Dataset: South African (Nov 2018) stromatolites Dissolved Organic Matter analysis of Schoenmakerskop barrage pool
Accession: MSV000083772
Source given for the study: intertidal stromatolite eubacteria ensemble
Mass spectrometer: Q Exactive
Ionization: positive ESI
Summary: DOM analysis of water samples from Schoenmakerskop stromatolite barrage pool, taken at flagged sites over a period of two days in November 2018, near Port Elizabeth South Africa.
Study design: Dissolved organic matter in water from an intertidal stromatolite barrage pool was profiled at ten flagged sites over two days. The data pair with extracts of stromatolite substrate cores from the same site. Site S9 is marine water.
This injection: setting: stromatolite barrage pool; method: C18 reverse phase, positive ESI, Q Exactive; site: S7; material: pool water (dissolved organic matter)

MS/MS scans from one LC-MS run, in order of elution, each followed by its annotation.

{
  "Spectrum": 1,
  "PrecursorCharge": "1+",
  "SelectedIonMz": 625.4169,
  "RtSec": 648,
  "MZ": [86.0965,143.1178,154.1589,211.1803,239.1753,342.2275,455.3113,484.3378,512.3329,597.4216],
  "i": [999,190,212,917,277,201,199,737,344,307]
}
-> Ion C32H57N4O8+, likely [M+H]+ of C32H56N4O8; structure open. Likely class: Peptidomimetics.

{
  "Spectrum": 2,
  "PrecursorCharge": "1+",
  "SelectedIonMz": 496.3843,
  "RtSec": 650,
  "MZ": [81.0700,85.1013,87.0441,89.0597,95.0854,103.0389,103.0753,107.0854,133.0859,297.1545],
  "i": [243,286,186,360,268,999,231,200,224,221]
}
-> Ion C25H54NO8+, likely [M+NH4]+ of C25H50O8; structure open. Likely class: Carboxylic acids and derivatives.
Structure candidates for C25H50O8 [M+NH4]+, most likely first: 0.27 CCCCCCCCCCCCCOCCOCCOCCOCCOCCOCC(=O)O | 0.73 other

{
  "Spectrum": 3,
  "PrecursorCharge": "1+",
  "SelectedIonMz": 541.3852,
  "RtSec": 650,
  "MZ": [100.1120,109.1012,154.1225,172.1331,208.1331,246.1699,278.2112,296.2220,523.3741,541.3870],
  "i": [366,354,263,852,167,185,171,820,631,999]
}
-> Ion C29H53N2O7+, likely [M+H]+ of C29H52N2O7; structure open.
